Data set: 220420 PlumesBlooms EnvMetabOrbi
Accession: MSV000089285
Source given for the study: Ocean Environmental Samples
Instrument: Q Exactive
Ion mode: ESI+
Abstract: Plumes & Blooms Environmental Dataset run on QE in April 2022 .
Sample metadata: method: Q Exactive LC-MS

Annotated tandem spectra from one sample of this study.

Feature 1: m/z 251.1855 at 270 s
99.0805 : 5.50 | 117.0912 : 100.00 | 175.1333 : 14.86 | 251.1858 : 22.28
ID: C12H27O5+; most likely C12H26O5 as [M+H]+. No structure assigned.
Peak assignments: 99.0805 C6H11O+ (C6H16O4 lost); 117.0912 C6H13O2+ (C6H14O3 lost); 175.1333 C9H19O3+ (C3H8O2 lost); 251.1858 C12H27O5+ (precursor)
Possible structures for C12H26O5 [M+H]+ (probability): CC(O)COCC(C)OC(C)COCC(C)O: 0.29; Tetrapropylene glycol, CC(O)COC(C)COC(C)COC(C)CO: 0.18; CC(O)COC(C)COCC(C)OCC(C)O: 0.17; 1-[2-[2-(2-hydroxypropoxy)propoxy]propoxy]propan-2-ol, CC(O)COCC(C)OCC(C)OCC(C)O: 0.09; 3-[3-[3-(3-hydroxypropoxy)propoxy]propoxy]propan-1-ol, OCCCOCCCOCCCOCCCO: 0.09; other: 0.18

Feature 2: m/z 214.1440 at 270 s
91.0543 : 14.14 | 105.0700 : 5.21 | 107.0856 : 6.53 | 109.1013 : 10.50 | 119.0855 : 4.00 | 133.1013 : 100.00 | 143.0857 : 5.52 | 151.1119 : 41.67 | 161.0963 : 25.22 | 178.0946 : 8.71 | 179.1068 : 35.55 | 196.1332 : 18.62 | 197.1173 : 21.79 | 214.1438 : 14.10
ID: The ion is C11H20NO3+.
Peak assignments: 91.0543 C7H7+ (C4H13NO3 lost); 105.0700 C8H9+ (C3H11NO3 lost); 107.0856 C8H11+ (C3H9NO3 lost); 109.1013 C8H13+ (C3H7NO3 lost); 119.0855 C9H11+ (C2H9NO3 lost); 143.0857 C11H11+ (H9NO3 lost); 151.1119 C10H15O+ (CH5NO2 lost); 161.0963 C11H13O+ (2 H2O + NH3 lost); 179.1068 C11H15O2+ (H2O + NH3 lost); 196.1332 C11H18NO2+ (H2O lost); 197.1173 C11H17O3+ (NH3 lost); 214.1438 C11H20NO3+ (precursor)

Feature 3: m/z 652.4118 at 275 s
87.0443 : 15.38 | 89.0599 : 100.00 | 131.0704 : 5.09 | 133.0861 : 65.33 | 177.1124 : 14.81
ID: Formula C28H58O15, ion [M+NH4]+. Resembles HO-PEG14-OH (OCCOCCOCCOCCOCCOCCOCCOCCOCCOCCOCCOCCOCCOCCO) but not peak for peak; possibly an isomer.
Peak assignments: 87.0443 C4H7O2+; 89.0599 C4H9O2+; 131.0704 C6H11O3+; 177.1124 C8H17O4+

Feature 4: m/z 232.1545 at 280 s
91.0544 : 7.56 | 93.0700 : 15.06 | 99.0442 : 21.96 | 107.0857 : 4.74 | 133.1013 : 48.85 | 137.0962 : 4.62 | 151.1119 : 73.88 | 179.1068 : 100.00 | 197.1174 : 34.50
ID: C11H22NO4+; most likely C11H18O4 as [M+NH4]+. No structure assigned.
Peak assignments: 91.0544 C7H7+ (C4H15NO4 lost); 93.0700 C7H9+ (C4H13NO4 lost); 99.0442 C5H7O2+ (C6H15NO2 lost); 107.0857 C8H11+ (C3H11NO4 lost); 137.0962 C9H13O+ (C2H9NO3 lost); 151.1119 C10H15O+ (CH7NO3 lost); 179.1068 C11H15O2+ (2 H2O + NH3 lost); 197.1174 C11H17O3+ (H2O + NH3 lost)

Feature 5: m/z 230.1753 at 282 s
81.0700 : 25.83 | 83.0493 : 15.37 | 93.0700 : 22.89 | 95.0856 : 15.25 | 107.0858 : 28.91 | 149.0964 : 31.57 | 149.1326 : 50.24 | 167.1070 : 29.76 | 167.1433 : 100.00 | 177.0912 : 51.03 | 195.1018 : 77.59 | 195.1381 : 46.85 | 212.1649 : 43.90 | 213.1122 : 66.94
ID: The ion is C12H24NO3+.
Peak assignments: 81.0700 C6H9+ (C6H15NO3 lost); 83.0493 C5H7O+ (C7H17NO2 lost); 93.0700 C7H9+ (C5H15NO3 lost); 95.0856 C7H11+ (C5H13NO3 lost); 107.0858 C8H11+ (C4H13NO3 lost); 149.0964 C10H13O+ (C2H11NO2 lost); 149.1326 C11H17+ (CH7NO3 lost); 167.1070 C10H15O2+ (C2H9NO lost); 167.1433 C11H19O+ (CH5NO2 lost); 195.1381 C12H19O2+ (H2O + NH3 lost); 212.1649 C12H22NO2+ (H2O lost)

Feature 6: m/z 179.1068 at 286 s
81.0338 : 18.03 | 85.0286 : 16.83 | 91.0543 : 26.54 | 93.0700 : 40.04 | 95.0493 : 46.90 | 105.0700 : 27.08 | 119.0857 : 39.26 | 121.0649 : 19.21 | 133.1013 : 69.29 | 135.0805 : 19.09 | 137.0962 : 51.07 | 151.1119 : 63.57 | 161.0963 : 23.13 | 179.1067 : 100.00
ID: The ion is C11H15O2+. Possibly formed in the source.
Peak assignments: 81.0338 C5H5O+ (C6H10O lost); 85.0286 C4H5O2+ (C7H10 lost); 91.0543 C7H7+ (C4H8O2 lost); 93.0700 C7H9+ (C4H6O2 lost); 95.0493 C6H7O+ (C5H8O lost); 105.0700 C8H9+ (C3H6O2 lost); 119.0857 C9H11+ (C2H4O2 lost); 121.0649 C8H9O+ (C3H6O lost); 135.0805 C9H11O+ (C2H4O lost); 137.0962 C9H13O+ (C2H2O lost); 151.1119 C10H15O+ (CO lost); 161.0963 C11H13O+ (H2O lost); 179.1067 C11H15O2+ (precursor)

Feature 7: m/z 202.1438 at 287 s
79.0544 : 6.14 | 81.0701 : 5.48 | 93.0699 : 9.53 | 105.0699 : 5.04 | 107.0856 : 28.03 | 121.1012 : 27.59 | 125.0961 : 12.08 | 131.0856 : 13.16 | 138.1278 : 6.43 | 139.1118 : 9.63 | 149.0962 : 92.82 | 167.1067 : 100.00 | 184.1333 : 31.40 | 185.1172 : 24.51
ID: The ion is C10H20NO3+. Likely class: Lactones.
Peak assignments: 79.0544 C6H7+ (C4H13NO3 lost); 81.0701 C6H9+ (C4H11NO3 lost); 93.0699 C7H9+ (C3H11NO3 lost); 105.0699 C8H9+ (C2H11NO3 lost); 107.0856 C8H11+ (C2H9NO3 lost); 125.0961 C8H13O+ (C2H7NO2 lost); 131.0856 C10H11+ (H9NO3 lost); 139.1118 C9H15O+ (CH5NO2 lost); 149.0962 C10H13O+ (2 H2O + NH3 lost); 167.1067 C10H15O2+ (H2O + NH3 lost); 184.1333 C10H18NO2+ (H2O lost); 185.1172 C10H17O3+ (NH3 lost)

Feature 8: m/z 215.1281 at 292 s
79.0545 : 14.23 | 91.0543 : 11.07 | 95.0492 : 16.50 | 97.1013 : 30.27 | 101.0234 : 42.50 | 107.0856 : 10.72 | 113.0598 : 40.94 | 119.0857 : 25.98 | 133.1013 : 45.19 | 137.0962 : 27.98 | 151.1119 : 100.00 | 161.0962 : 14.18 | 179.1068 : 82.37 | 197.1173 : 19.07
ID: The ion is C11H19O4+.
Peak assignments: 79.0545 C6H7+ (C5H12O4 lost); 91.0543 C7H7+ (C4H12O4 lost); 95.0492 C6H7O+ (C5H12O3 lost); 97.1013 C7H13+ (C4H6O4 lost); 101.0234 C4H5O3+ (C7H14O lost); 107.0856 C8H11+ (C3H8O4 lost); 113.0598 C6H9O2+ (C5H10O2 lost); 119.0857 C9H11+ (C2H8O4 lost); 137.0962 C9H13O+ (C2H6O3 lost); 151.1119 C10H15O+ (CH2O2 + H2O lost); 161.0962 C11H13O+ (3 H2O lost); 179.1068 C11H15O2+ (2 H2O lost); 197.1173 C11H17O3+ (H2O lost)
